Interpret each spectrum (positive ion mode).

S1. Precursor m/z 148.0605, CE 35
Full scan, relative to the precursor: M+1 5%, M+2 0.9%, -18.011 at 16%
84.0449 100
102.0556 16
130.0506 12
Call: [M+H]+ of C5H9NO4: glutamic acid, NC(CCC(=O)O)C(=O)O. Class: Carboxylic acids and derivatives. It comes off at 6.0 min.
Candidates for C5H9NO4 [M+H]+, with the chance of each: glutamic acid, NC(CCC(=O)O)C(=O)O (0.94) | other (0.06)
Fragment ions: 84.0449: C4H6NO+ loss of CH2O2 + H2O | 102.0556: C4H8NO2+ loss of CH2O2 | 130.0506: C5H8NO3+ loss of H2O

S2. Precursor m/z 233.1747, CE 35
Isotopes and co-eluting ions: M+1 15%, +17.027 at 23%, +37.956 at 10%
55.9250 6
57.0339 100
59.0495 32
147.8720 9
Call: Ion formula C12H25O4+; adduct and structure open. It comes off at 5.7 min.
Candidates, with the chance of each: Tetrapropylene glycol, CC(O)COC(C)COC(C)COC(C)CO as [M+H-H2O]+ (0.06) | CC=COC(C)COCC(C)OCC(C)O as [M+H]+ (in silico) (0.04) | other (0.90)
Fragment ions: 57.0339: C3H5O+ | 59.0495: C3H7O+

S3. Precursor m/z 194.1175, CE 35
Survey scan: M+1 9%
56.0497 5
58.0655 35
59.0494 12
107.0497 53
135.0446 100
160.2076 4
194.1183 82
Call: Ion C11H16NO2+, likely [M]+ of C11H16NO2; structure open. It comes off at 6.0 min.
Candidates for C11H16NO2 [M]+, with the chance of each: (4-carboxyphenyl)methyl-trimethylazanium, C[N+](C)(C)Cc1ccc(C(=O)O)cc1 (0.56) | (3-carboxyphenyl)methyl-trimethylazanium, C[N+](C)(C)Cc1cccc(C(=O)O)c1 (0.06) | other (0.38)
Fragment ions: 56.0497: C3H6N+ | 58.0655: C3H8N+ | 59.0494: C3H7O+ | 107.0497: C7H7O+ loss of C4H9NO | 135.0446: C8H7O2+ loss of C3H9N | 194.1183: C11H16NO2+ precursor

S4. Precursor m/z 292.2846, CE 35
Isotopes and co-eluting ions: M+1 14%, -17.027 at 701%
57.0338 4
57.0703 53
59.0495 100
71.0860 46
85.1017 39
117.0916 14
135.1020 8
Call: Ion C16H38NO3+, likely [M+NH4]+ of C16H34O3; structure open. It comes off at 6.0 min.
Fragment ions: 57.0703: C4H9+ | 59.0495: C3H7O+ | 71.0860: C5H11+ | 85.1017: C6H13+ | 117.0916: C6H13O2+ | 135.1020: C6H15O3+

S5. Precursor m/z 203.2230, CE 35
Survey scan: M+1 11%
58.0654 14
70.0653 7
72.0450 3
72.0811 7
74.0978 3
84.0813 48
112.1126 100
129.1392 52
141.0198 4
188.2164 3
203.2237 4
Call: Level 2: Spermine | C10H26N4 | [M+H]+ | NCCCNCCCCNCCCN Stereochemistry is not determined. Belongs to Organonitrogen compounds. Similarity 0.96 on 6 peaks. It comes off at 5.8 min.
Fragment ions: 58.0654: C3H8N+ | 70.0653: C4H8N+ | 72.0811: C4H10N+ | 84.0813: C5H10N+ | 129.1392: C7H17N2+ from *CCCCNCCCN | 203.2237: C10H27N4+ precursor

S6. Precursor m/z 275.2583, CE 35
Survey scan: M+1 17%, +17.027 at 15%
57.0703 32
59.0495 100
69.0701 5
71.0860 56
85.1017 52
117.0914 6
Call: Ion C16H35O3+, likely [M+H]+ of C16H34O3; structure open. It comes off at 5.7 min.
Candidates for C16H34O3 [M+H]+, with the chance of each: 1-(1-decoxypropan-2-yloxy)propan-2-ol, CCCCCCCCCCOCC(C)OCC(C)O (0.11) | CC(C)CCCC(C)CCOCC(C)OCC(C)O (in silico) (0.08) | other (0.81)
Fragment ions: 57.0703: C4H9+ | 59.0495: C3H7O+ | 69.0701: C5H9+ | 71.0860: C5H11+ | 85.1017: C6H13+ | 117.0914: C6H13O2+

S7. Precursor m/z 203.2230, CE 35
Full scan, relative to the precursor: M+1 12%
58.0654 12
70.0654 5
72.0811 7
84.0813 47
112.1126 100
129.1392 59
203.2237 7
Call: Putatively Spermine (C10H26N4, [M+H]+): NCCCNCCCCNCCCN Isomers are not excluded. (Organonitrogen compounds). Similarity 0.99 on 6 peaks. It comes off at 5.9 min.
Fragment ions: 58.0654: C3H8N+ | 70.0654: C4H8N+ | 72.0811: C4H10N+ | 84.0813: C5H10N+ | 129.1392: C7H17N2+ from *CCCCNCCCN | 203.2237: C10H27N4+ precursor

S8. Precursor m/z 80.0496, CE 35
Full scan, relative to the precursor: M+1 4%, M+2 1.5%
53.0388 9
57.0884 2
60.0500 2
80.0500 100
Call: Ion formula C5H6N+; adduct and structure open. It comes off at 6.0 min.
Fragment ions: 53.0388: C4H5+ loss of HCN | 80.0500: C5H6N+ precursor

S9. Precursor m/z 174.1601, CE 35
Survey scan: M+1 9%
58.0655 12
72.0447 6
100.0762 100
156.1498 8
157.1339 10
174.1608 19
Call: Ion formula C8H20N3O+; adduct and structure open. Class: Carboxylic acids and derivatives. It comes off at 5.8 min.
Fragment ions: 58.0655: C3H8N+ | 72.0447: C3H6NO+ | 100.0762: C5H10NO+ loss of C3H10N2 | 156.1498: C8H18N3+ loss of H2O | 157.1339: C8H17N2O+ loss of NH3 | 174.1608: C8H20N3O+ precursor

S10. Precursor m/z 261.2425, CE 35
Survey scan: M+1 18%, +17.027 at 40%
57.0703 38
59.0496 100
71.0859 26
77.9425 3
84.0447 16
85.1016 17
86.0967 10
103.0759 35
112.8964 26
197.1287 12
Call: Ion C15H33O3+, likely [M+H]+ of C15H32O3; structure open. Class: Organooxygen compounds. It comes off at 5.7 min.
Candidates for C15H32O3 [M+H]+, with the chance of each: 1-[2-(2-methoxyethoxy)ethoxy]decane, CCCCCCCCCCOCCOCCOC (0.45) | other (0.55)
Fragment ions: 57.0703: C4H9+ | 59.0496: C3H7O+ | 71.0859: C5H11+ | 85.1016: C6H13+ | 103.0759: C5H11O2+

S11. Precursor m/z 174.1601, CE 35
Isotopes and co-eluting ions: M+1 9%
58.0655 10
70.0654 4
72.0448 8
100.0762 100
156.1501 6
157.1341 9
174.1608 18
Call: Ion formula C8H20N3O+; adduct and structure open. Class: Carboxylic acids and derivatives. It comes off at 6.0 min.
Fragment ions: 58.0655: C3H8N+ | 72.0448: C3H6NO+ | 100.0762: C5H10NO+ loss of C3H10N2 | 156.1501: C8H18N3+ loss of H2O | 157.1341: C8H17N2O+ loss of NH3 | 174.1608: C8H20N3O+ precursor

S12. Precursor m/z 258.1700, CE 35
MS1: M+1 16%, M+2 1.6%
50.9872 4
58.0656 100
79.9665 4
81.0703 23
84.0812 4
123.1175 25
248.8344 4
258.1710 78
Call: Ion C13H24NO4+, likely [M+H]+ of C13H23NO4; structure open. It comes off at 5.7 min.
Candidates for C13H23NO4 [M+H]+, with the chance of each: 4-oxo-4-(2,2,6,6-tetramethylpiperidin-4-yl)oxybutanoic acid, CC1(C)CC(OC(=O)CCC(=O)O)CC(C)(C)N1 (0.22) | COC(=O)CC(=O)OC1CC(C)(C)NC(C)(C)C1 (0.07) | other (0.71)
Fragment ions: 58.0656: C3H8N+ | 81.0703: C6H9+ | 84.0812: C5H10N+ | 123.1175: C9H15+ | 258.1710: C13H24NO4+ precursor

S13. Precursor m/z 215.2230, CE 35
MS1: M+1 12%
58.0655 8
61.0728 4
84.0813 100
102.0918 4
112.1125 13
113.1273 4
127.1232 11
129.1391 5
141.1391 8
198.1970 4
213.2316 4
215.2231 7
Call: Ion C11H27N4+, likely [M+H]+ of C11H26N4; structure open. Class: Organonitrogen compounds. It comes off at 5.9 min.
Candidates for C11H26N4 [M+H]+, with the chance of each: C=NCCCNCCCCNCCCN (0.23) | 1,4,8,12-tetrazacyclopentadecane, C1CNCCCNCCNCCCNC1 (0.06) | 1,4,7,11-tetrazacyclopentadecane, C1CCNCCNCCNCCCNC1 (0.04) | other (0.67)
Fragment ions: 58.0655: C3H8N+ | 84.0813: C5H10N+ | 112.1125: C7H14N+ | 127.1232: C7H15N2+ loss of C4H12N2 | 129.1391: C7H17N2+ loss of C4H10N2 | 141.1391: C8H17N2+ loss of C3H10N2 | 215.2231: C11H27N4+ precursor

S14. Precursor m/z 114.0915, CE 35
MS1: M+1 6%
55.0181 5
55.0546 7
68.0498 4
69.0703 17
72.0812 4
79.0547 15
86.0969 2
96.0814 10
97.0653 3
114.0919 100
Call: Ion formula C6H12NO+; adduct and structure open. It comes off at 5.9 min.
Fragment ions: 55.0181: C3H3O+ loss of C3H9N | 55.0546: C4H7+ loss of C2H5NO | 68.0498: C4H6N+ loss of C2H6O | 69.0703: C5H9+ loss of CH3NO | 72.0812: C4H10N+ loss of C2H2O | 79.0547: C6H7+ loss of H2O + NH3 | 86.0969: C5H12N+ loss of CO | 96.0814: C6H10N+ loss of H2O | 97.0653: C6H9O+ loss of NH3 | 114.0919: C6H12NO+ precursor

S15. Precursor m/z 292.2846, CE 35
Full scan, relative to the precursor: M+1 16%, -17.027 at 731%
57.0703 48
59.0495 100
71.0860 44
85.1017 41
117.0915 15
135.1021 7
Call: Ion C16H38NO3+, likely [M+NH4]+ of C16H34O3; structure open. It comes off at 5.8 min.
Fragment ions: 57.0703: C4H9+ | 59.0495: C3H7O+ | 71.0860: C5H11+ | 85.1017: C6H13+ | 117.0915: C6H13O2+ | 135.1021: C6H15O3+

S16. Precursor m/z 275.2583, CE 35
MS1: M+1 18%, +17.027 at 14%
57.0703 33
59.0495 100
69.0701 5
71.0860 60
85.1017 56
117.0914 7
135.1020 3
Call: Ion C16H35O3+, likely [M+H]+ of C16H34O3; structure open. It comes off at 5.8 min.
Candidates for C16H34O3 [M+H]+, with the chance of each: 1-(1-decoxypropan-2-yloxy)propan-2-ol, CCCCCCCCCCOCC(C)OCC(C)O (0.11) | CC(C)CCCC(C)CCOCC(C)OCC(C)O (in silico) (0.08) | other (0.81)
Fragment ions: 57.0703: C4H9+ | 59.0495: C3H7O+ | 69.0701: C5H9+ | 71.0860: C5H11+ | 85.1017: C6H13+ | 117.0914: C6H13O2+

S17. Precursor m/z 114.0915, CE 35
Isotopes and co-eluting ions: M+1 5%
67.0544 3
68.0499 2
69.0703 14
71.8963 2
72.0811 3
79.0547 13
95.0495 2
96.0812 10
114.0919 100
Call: Ion formula C6H12NO+; adduct and structure open. It comes off at 5.8 min.
Fragment ions: 67.0544: C5H7+ loss of CH5NO | 68.0499: C4H6N+ loss of C2H6O | 69.0703: C5H9+ loss of CH3NO | 72.0811: C4H10N+ loss of C2H2O | 79.0547: C6H7+ loss of H2O + NH3 | 96.0812: C6H10N+ loss of H2O | 114.0919: C6H12NO+ precursor

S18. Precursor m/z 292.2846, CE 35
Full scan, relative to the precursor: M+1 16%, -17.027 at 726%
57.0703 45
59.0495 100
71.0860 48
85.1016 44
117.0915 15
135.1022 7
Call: Ion C16H38NO3+, likely [M+NH4]+ of C16H34O3; structure open. It comes off at 5.9 min.
Fragment ions: 57.0703: C4H9+ | 59.0495: C3H7O+ | 71.0860: C5H11+ | 85.1016: C6H13+ | 117.0915: C6H13O2+ | 135.1022: C6H15O3+

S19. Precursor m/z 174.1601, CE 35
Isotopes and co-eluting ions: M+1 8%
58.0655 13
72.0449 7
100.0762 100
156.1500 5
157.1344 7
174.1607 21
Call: Ion formula C8H20N3O+; adduct and structure open. Class: Carboxylic acids and derivatives. It comes off at 5.9 min.
Fragment ions: 58.0655: C3H8N+ | 72.0449: C3H6NO+ | 100.0762: C5H10NO+ loss of C3H10N2 | 156.1500: C8H18N3+ loss of H2O | 157.1344: C8H17N2O+ loss of NH3 | 174.1607: C8H20N3O+ precursor

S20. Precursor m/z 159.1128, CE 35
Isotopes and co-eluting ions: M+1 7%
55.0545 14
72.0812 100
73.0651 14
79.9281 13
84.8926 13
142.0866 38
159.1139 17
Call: Ion C7H15N2O2+, likely [M+H]+ of C7H14N2O2; structure open. It comes off at 5.7 min.
Fragment ions: 55.0545: C4H7+ | 72.0812: C4H10N+ loss of C3H5NO2 | 73.0651: C4H9O+ loss of C3H6N2O | 142.0866: C7H12NO2+ loss of NH3 | 159.1139: C7H15N2O2+ precursor

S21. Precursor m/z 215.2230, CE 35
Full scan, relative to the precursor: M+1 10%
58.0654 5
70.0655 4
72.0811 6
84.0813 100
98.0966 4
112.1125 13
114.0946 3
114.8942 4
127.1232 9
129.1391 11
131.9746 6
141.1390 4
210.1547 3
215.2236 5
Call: Ion C11H27N4+, likely [M+H]+ of C11H26N4; structure open. Class: Organonitrogen compounds. It comes off at 5.8 min.
Candidates for C11H26N4 [M+H]+, with the chance of each: C=NCCCNCCCCNCCCN (0.23) | 1,4,8,12-tetrazacyclopentadecane, C1CNCCCNCCNCCCNC1 (0.06) | 1,4,7,11-tetrazacyclopentadecane, C1CCNCCNCCNCCCNC1 (0.04) | other (0.67)
Fragment ions: 58.0654: C3H8N+ | 72.0811: C4H10N+ | 84.0813: C5H10N+ | 98.0966: C6H12N+ | 112.1125: C7H14N+ | 127.1232: C7H15N2+ loss of C4H12N2 | 129.1391: C7H17N2+ loss of C4H10N2 | 141.1390: C8H17N2+ loss of C3H10N2 | 215.2236: C11H27N4+ precursor

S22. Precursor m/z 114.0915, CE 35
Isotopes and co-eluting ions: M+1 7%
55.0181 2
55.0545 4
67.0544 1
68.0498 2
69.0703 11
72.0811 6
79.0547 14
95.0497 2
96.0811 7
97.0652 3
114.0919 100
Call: Ion formula C6H12NO+; adduct and structure open. It comes off at 5.7 min.
Fragment ions: 55.0181: C3H3O+ loss of C3H9N | 55.0545: C4H7+ loss of C2H5NO | 67.0544: C5H7+ loss of CH5NO | 68.0498: C4H6N+ loss of C2H6O | 69.0703: C5H9+ loss of CH3NO | 72.0811: C4H10N+ loss of C2H2O | 79.0547: C6H7+ loss of H2O + NH3 | 96.0811: C6H10N+ loss of H2O | 97.0652: C6H9O+ loss of NH3 | 114.0919: C6H12NO+ precursor

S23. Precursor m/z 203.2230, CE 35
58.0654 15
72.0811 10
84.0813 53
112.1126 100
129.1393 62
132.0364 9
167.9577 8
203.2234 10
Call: [M+H]+, C10H26N4, NCCCNCCCCNCCCN, Spermine [level 2]. Compound class: Organic nitrogen compounds > Organonitrogen compounds. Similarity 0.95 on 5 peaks. It comes off at 6.0 min.
Fragment ions: 58.0654: C3H8N+ | 72.0811: C4H10N+ | 84.0813: C5H10N+ | 129.1393: C7H17N2+ from *CCCCNCCCN | 203.2234: C10H27N4+ precursor

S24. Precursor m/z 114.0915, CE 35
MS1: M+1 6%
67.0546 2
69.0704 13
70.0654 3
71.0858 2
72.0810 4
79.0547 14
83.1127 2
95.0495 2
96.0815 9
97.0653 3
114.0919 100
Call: Ion formula C6H12NO+; adduct and structure open. It comes off at 5.9 min.
Fragment ions: 67.0546: C5H7+ loss of CH5NO | 69.0704: C5H9+ loss of CH3NO | 70.0654: C4H8N+ loss of C2H4O | 71.0858: C5H11+ loss of HNCO | 72.0810: C4H10N+ loss of C2H2O | 79.0547: C6H7+ loss of H2O + NH3 | 96.0815: C6H10N+ loss of H2O | 97.0653: C6H9O+ loss of NH3 | 114.0919: C6H12NO+ precursor

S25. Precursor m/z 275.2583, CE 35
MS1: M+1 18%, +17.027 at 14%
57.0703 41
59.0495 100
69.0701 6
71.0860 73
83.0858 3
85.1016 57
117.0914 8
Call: Ion C16H35O3+, likely [M+H]+ of C16H34O3; structure open. It comes off at 5.9 min.
Candidates for C16H34O3 [M+H]+, with the chance of each: 1-(1-decoxypropan-2-yloxy)propan-2-ol, CCCCCCCCCCOCC(C)OCC(C)O (0.11) | CC(C)CCCC(C)CCOCC(C)OCC(C)O (in silico) (0.08) | other (0.81)
Fragment ions: 57.0703: C4H9+ | 59.0495: C3H7O+ | 69.0701: C5H9+ | 71.0860: C5H11+ | 85.1016: C6H13+ | 117.0914: C6H13O2+

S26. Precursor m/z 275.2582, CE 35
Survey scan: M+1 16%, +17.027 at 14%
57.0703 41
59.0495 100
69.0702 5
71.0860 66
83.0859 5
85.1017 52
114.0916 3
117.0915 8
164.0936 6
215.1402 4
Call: Ion C16H35O3+, likely [M+H]+ of C16H34O3; structure open. It comes off at 5.9 min.
Candidates for C16H34O3 [M+H]+, with the chance of each: 1-(1-decoxypropan-2-yloxy)propan-2-ol, CCCCCCCCCCOCC(C)OCC(C)O (0.11) | CC(C)CCCC(C)CCOCC(C)OCC(C)O (in silico) (0.08) | other (0.81)
Fragment ions: 57.0703: C4H9+ | 59.0495: C3H7O+ | 69.0702: C5H9+ | 71.0860: C5H11+ | 83.0859: C6H11+ | 85.1017: C6H13+ | 117.0915: C6H13O2+

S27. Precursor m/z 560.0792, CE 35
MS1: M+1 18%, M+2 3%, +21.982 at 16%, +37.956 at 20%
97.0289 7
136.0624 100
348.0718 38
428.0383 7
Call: [M+H]+ of C15H23N5O14P2: Adenosine 5'-diphosphoribose, Nc1ncnc2c1ncn2C1OC(COP(=O)(O)OP(=O)(O)OCC(O)C(O)C(O)C=O)C(O)C1O, or an isomer much like it. Class: Purine nucleotides. It comes off at 6.0 min.
Candidates for C15H23N5O14P2 [M+H]+, with the chance of each: Adenosine 5'-diphosphoribose, Nc1ncnc2c1ncn2C1OC(COP(=O)(O)OP(=O)(O)OCC2OC(O)C(O)C2O)C(O)C1O (0.13) | other (0.87)
Fragment ions: 97.0289: C5H5O2+ | 136.0624: C5H6N5+ | 428.0383: C10H16N5O10P2+

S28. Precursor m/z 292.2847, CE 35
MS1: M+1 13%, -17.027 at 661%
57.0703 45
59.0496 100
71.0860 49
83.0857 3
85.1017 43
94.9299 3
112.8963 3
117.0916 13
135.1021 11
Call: Ion C16H38NO3+, likely [M+NH4]+ of C16H34O3; structure open. It comes off at 5.7 min.
Fragment ions: 57.0703: C4H9+ | 59.0496: C3H7O+ | 71.0860: C5H11+ | 85.1017: C6H13+ | 117.0916: C6H13O2+ | 135.1021: C6H15O3+

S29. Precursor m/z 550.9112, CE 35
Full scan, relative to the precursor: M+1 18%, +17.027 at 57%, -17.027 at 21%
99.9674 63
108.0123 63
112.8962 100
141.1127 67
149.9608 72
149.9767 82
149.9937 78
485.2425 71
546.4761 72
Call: Not annotated. It comes off at 5.7 min.

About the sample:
Source: Vibrio cholerae
Acquired on: Thermo Fusion Orbitrap
Method: hilic pos
Material: bacterial cells
Strain: N16961 background
Run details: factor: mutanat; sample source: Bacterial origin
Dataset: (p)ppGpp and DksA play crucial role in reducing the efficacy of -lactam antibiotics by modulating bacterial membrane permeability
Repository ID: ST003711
